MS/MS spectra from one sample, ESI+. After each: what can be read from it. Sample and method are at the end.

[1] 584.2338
263.0910 / 5 (C14H15O5+), 251.0913 / 4 (C13H15O5+), 233.0806 / 13 (C13H13O4+), 221.0806 / 4 (C12H13O4+), 163.0752 / 100 (C10H11O2+), 137.0593 / 1 (C8H9O2+), 131.0491 / 74 (C9H7O+), 103.0544 / 2 (C8H7+), 99.0444 / 1, 85.0288 / 2 (C4H5O2+)
Identity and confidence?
Level 3: related to the [M+NH4]+ ion of 8-Hydroxypinoresinol 4'-glucoside, COc1cc(C2OCC3C(c4ccc(OC5OC(CO)C(O)C(O)C5O)c(OC)c4)OCC23O)ccc1O, with +CH2O (+30.0106 Da). (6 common, 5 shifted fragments) Ion C27H38NO13+, neutral C27H34O13. Eluted at 4.2 min.

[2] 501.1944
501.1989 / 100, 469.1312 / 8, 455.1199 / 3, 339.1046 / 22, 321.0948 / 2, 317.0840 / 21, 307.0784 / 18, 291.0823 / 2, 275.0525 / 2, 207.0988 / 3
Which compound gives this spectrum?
No confident match or formula. Eluted at 4.2 min.

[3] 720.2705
369.1176 / 6 (C17H21O9+), 295.0811 / 5, 245.0813 / 2 (C14H13O4+), 225.0755 / 23 (C11H13O5+), 211.0599 / 4 (C10H11O5+), 207.0650 / 6 (C11H11O4+), 193.0494 / 13 (C10H9O4+), 165.0545 / 100 (C9H9O3+), 151.0389 / 25 (C8H7O3+), 137.0597 / 16
What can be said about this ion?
[M+NH4]+ of Neonuezhenide (C31H42O18); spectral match. CC=C1C(OC2OC(CO)C(O)C(O)C2O)OC=C(C(=O)OC)C1CC(=O)OCC1OC(OCCc2ccc(O)c(O)c2)C(O)C(O)C1O A positional isomer or stereoisomer could give the same spectrum. Class: Lipids and lipid-like molecules / Saccharolipids. Eluted at 4.3 min.

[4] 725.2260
725.2253 / 72 (C31H42NaO18+ precursor), 571.1634 / 1, 563.1730 / 100 (C25H32NaO13+ loss of C6H10O5), 547.1782 / 3, 545.1633 / 5 (C25H30NaO12+ loss of C6H12O6), 531.1465 / 26 (C24H28NaO12+ loss of C7H14O6), 409.1094 / 3, 377.0849 / 1, 339.1053 / 1, 165.0540 / 1
Annotation?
Likely formula C31H42O18 ([M+Na]+, ion C31H42NaO18+). Likely class: Prenol lipids. Eluted at 4.3 min.
Candidates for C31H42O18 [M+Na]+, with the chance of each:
- Neonuezhenide, CC=C1C(OC2OC(CO)C(O)C(O)C2O)OC=C(C(=O)OC)C1CC(=O)OCC1OC(OCCc2ccc(O)c(O)c2)C(O)C(O)C1O, p=0.15
- CC=C1C(OC2OC(CO)C(O)C(O)C2O)OC=C(C(=O)OC)C1CC(=O)OCCc1ccc(O)c(OC2OC(CO)C(O)C(O)C2O)c1, p=0.12
- CC=C1C(OC2OC(CO)C(O)C(O)C2O)OC=C(C(=O)OC)C1CC(=O)OCCc1ccc(OC2OC(CO)C(O)C(O)C2O)c(O)c1, p=0.10
- other, p=0.63

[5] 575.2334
329.1591 / 9 (C16H25O7+), 229.0703 / 8 (C10H13O6+), 211.0598 / 16 (C10H11O5+), 167.1065 / 59 (C10H15O2+), 149.0960 / 28 (C10H13O+), 139.1116 / 33 (C9H15O+), 121.1013 / 12 (C9H13+), 109.1014 / 7 (C8H13+), 97.0651 / 12 (C6H9O+), 85.0652 / 100 (C5H9O+)
What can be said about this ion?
Likely formula C26H38O14 ([M+H]+, ion C26H39O14+). Eluted at 4.4 min.

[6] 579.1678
579.1660 / 96 (C25H32NaO14+ precursor), 417.1144 / 100 (C19H22NaO9+ loss of C6H10O5), 401.1205 / 11 (C19H22NaO8+ loss of C6H10O6), 399.1044 / 12 (C19H20NaO8+ loss of C6H12O6), 387.1437 / 7 (C21H23O7+ loss of C4H9NaO7), 385.0887 / 35 (C18H18NaO8+ loss of C7H14O6), 265.0679 / 5 (C11H14NaO6+), 203.0519 / 3, 167.0701 / 10 (C9H11O3+), 165.0545 / 3
Identity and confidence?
Likely formula C25H32O14 ([M+Na]+, ion C25H32NaO14+). Likely class: Prenol lipids. Eluted at 4.4 min.
Candidates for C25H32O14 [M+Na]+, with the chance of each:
- CC=C1C(OC2OC(CO)C(O)C(O)C2O)OC=C(C(=O)OC)C1CC(=O)OCC(O)c1ccc(O)c(O)c1, p=0.09
- 10-Hydroxyoleuropein, COC(=O)C1=COC(OC2OC(CO)C(O)C(O)C2O)C(=CCO)C1CC(=O)OCCc1ccc(O)c(O)c1, p=0.09
- other, p=0.82

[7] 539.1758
317.1019 / 4 (C17H17O6+), 285.0755 / 5 (C16H13O5+), 225.0754 / 20 (C11H13O5+), 211.0595 / 4, 193.0493 / 14 (C10H9O4+), 183.0650 / 5 (C9H11O4+), 165.0545 / 100 (C9H9O3+), 153.0545 / 6 (C8H9O3+), 151.0388 / 46 (C8H7O3+), 123.0440 / 8 (C7H7O2+)
Annotation?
The ion is C25H31O13+. Likely class: Prenol lipids. Eluted at 4.4 min.

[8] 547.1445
473.1072 / 17 (C23H21O11+ loss of C3H6O2), 319.0809 / 4 (C16H15O7+), 311.0545 / 8 (C17H11O6+), 295.0808 / 9 (C14H15O7+), 193.0493 / 7 (C10H9O4+), 179.0336 / 29 (C9H7O4+), 175.0388 / 25 (C10H7O3+), 165.0544 / 100 (C9H9O3+), 151.0388 / 9 (C8H7O3+), 97.0287 / 2
Identity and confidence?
The ion is C26H27O13+. Eluted at 4.4 min.

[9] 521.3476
521.3467 / 14 (C30H49O7+ precursor), 503.3358 / 30 (C30H47O6+ loss of H2O), 485.3256 / 44 (C30H45O5+ loss of 2 H2O), 457.3307 / 100 (C29H45O4+ loss of CH2O2 + H2O), 439.3200 / 30 (C29H43O3+ loss of CH6O4), 421.3099 / 16 (C29H41O2+ loss of CH8O5), 231.1375 / 17 (C15H19O2+), 203.1428 / 16 (C14H19O+), 177.1635 / 11 (C13H21+), 175.1480 / 51 (C13H19+)
Best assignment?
Likely formula C30H48O7 ([M+H]+, ion C30H49O7+). Eluted at 4.4 min.

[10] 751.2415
751.2404 / 53 (C33H44NaO18+ precursor), 589.1884 / 100 (C27H34NaO13+ loss of C6H10O5), 557.1613 / 22 (C26H30NaO12+ loss of C7H14O6), 409.1073 / 6 (C26H17O5+), 395.0961 / 3, 251.0910 / 4, 164.0785 / 3, 163.0747 / 5 (C10H11O2+), 131.0489 / 6 (C9H7O+), 99.0441 / 3
Annotation?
Likely formula C33H44O18 ([M+Na]+, ion C33H44NaO18+). Likely class: Saccharolipids. Eluted at 4.4 min.
Candidates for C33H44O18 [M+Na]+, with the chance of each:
- CC=C1C(OC2OC(CO)C(O)C(O)C2O)OC=C(C(=O)OC)C1CC(=O)OCC1OC(Oc2ccc(C=CCO)cc2OC)C(O)C(O)C1O, p=0.37
- CC=C1C(OC2OC(CO)C(O)C(O)C2O)OC=C(C(=O)OC)C1CC(=O)Oc1ccc(CCOC2OC(COC(C)=O)C(O)C(O)C2O)cc1, p=0.04
- other, p=0.59

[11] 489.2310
489.2299 / 100 (C21H38NaO11+ precursor), 447.1644 / 3, 313.1064 / 4, 303.1223 / 19, 285.1114 / 5, 271.0961 / 8, 165.0545 / 45 (C9H9O3+), 163.0388 / 4 (C9H7O3+), 127.0390 / 10 (C6H7O3+), 109.0286 / 3 (C6H5O2+)
Best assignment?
The ion is C21H38NaO11+. Another ion of the same compound would help confirm this. Eluted at 4.5 min.

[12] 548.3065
371.2042 / 2, 209.1534 / 70 (C13H21O2+), 191.1428 / 100 (C13H19O+), 173.1323 / 5 (C13H17+), 163.1482 / 2, 149.1325 / 6 (C11H17+), 137.0960 / 20 (C9H13O+), 135.0804 / 2, 133.1011 / 67 (C10H13+), 107.0856 / 2
Best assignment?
Likely formula C26H42O11 ([M+NH4]+, ion C26H46NO11+). Likely class: Fatty Acyls. Eluted at 4.5 min.

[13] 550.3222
373.2216 / 3, 211.1690 / 100 (C13H23O2+), 193.1585 / 19 (C13H21O+), 175.1481 / 11 (C13H19+), 135.1168 / 14 (C10H15+), 133.1011 / 1, 119.0856 / 6 (C9H11+), 109.1013 / 6 (C8H13+), 95.0856 / 1
Which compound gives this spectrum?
Likely formula C26H44O11 ([M+NH4]+, ion C26H48NO11+). Likely class: Fatty Acyls. Eluted at 4.6 min.

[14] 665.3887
665.3887 / 16 (C36H57O11+ precursor), 619.3832 / 40 (C35H55O9+ loss of CH2O2), 439.3207 / 6 (C29H43O3+), 265.1430 / 100 (C15H21O4+), 247.1323 / 8 (C15H19O3+), 223.1692 / 6 (C14H23O2+), 219.1378 / 22 (C14H19O2+), 205.1583 / 11 (C14H21O+), 201.1271 / 13 (C14H17O+), 175.1479 / 11 (C13H19+)
Best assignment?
Likely formula C36H56O11 ([M+H]+, ion C36H57O11+). Eluted at 4.6 min.

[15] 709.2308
709.2299 / 100 (C31H42NaO17+ precursor), 629.7818 / 2, 547.1780 / 93 (C25H32NaO12+ loss of C6H10O5), 531.1816 / 5 (C25H32NaO11+ loss of C6H10O6), 529.1719 / 3 (C18H34NaO16+ loss of C13H8O), 515.1523 / 31 (C24H28NaO11+ loss of C7H14O6), 515.0820 / 3, 347.0964 / 2, 233.2016 / 2, 165.0546 / 6 (C9H9O3+)
What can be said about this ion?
Neutral formula C31H42O17 ([M+Na]+); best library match Nuezhenide, SMILES CC=C1C(OC2OC(CO)C(O)C(O)C2O)OC=C(C(=O)OC)C1CC(=O)OCC1OC(OCCc2ccc(O)cc2)C(O)C(O)C1O. Isomers are not excluded. Class: Saccharolipids. Eluted at 4.6 min.

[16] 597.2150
597.2147 / 100 (C26H38NaO14+ precursor), 579.2057 / 3 (C26H36NaO13+ loss of H2O), 553.2253 / 11 (C25H38NaO12+ loss of CO2), 439.1934 / 37 (C20H32NaO9+ loss of C6H6O5), 387.1622 / 10 (C16H28NaO9+), 369.1517 / 26 (C16H26NaO8+), 287.0538 / 2, 251.0523 / 6 (C10H12NaO6+), 233.0423 / 2 (C10H10NaO5+), 207.0630 / 1 (C9H12NaO4+)
Which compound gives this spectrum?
Likely formula C26H38O14 ([M+Na]+, ion C26H38NaO14+). Likely class: Saccharolipids. Eluted at 4.6 min.

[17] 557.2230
329.1586 / 10 (C16H25O7+), 311.1494 / 6 (C16H23O6+), 211.0600 / 13 (C10H11O5+), 193.0494 / 10 (C10H9O4+), 167.1065 / 67 (C10H15O2+), 151.0388 / 31 (C8H7O3+), 149.0960 / 15 (C10H13O+), 139.1117 / 36 (C9H15O+), 121.1013 / 9 (C9H13+), 85.0653 / 100 (C5H9O+)
What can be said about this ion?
The ion is C26H37O13+. Eluted at 4.6 min.

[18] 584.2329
263.0911 / 11 (C14H15O5+), 251.0911 / 11 (C13H15O5+), 235.0964 / 3 (C13H15O4+), 233.0805 / 25 (C13H13O4+), 221.0805 / 7 (C12H13O4+), 183.0647 / 3 (C9H11O4+), 163.0752 / 100 (C10H11O2+), 137.0594 / 4 (C8H9O2+), 131.0491 / 73 (C9H7O+), 99.0444 / 3
Identity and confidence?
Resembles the [M+NH4]+ spectrum of 8-Hydroxypinoresinol 4'-glucoside (COc1cc(C2OCC3C(c4ccc(OC5OC(CO)C(O)C(O)C5O)c(OC)c4)OCC23O)ccc1O, m/z 554.2232); the precursor differs by +CH2O. 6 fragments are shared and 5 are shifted. Formula C27H34O13, [M+NH4]+. The formula is firmer than the structure. Eluted at 4.6 min.

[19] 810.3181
403.1379 / 22 (C21H23O8+), 221.0804 / 39 (C12H13O4+), 219.0650 / 25 (C12H11O4+), 209.0806 / 100 (C11H13O4+), 207.0649 / 37 (C11H11O4+), 181.0856 / 15 (C10H13O3+), 177.0544 / 15 (C10H9O3+), 167.0701 / 49 (C9H11O3+), 163.0751 / 37 (C10H11O2+), 131.0491 / 31 (C9H7O+)
Identity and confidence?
Likely formula C38H48O18 ([M+NH4]+, ion C38H52NO18+). Likely class: Lignan glycosides. Eluted at 4.7 min.

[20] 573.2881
573.2870 / 100 (C26H46NaO12+ precursor), 487.0903 / 1, 405.1275 / 1, 335.0942 / 16 (C11H20NaO10+), 333.0786 / 49 (C11H18NaO10+), 325.0315 / 2, 271.0433 / 1, 263.1980 / 3 (C15H28NaO2+), 165.0544 / 1, 113.0337 / 1
Identity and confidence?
Likely formula C26H46O12 ([M+Na]+, ion C26H46NaO12+). Eluted at 4.7 min.

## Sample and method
Organism or sample type: Fraxinus pennsylvanica
Acquired on: Orbitrap Fusion
Run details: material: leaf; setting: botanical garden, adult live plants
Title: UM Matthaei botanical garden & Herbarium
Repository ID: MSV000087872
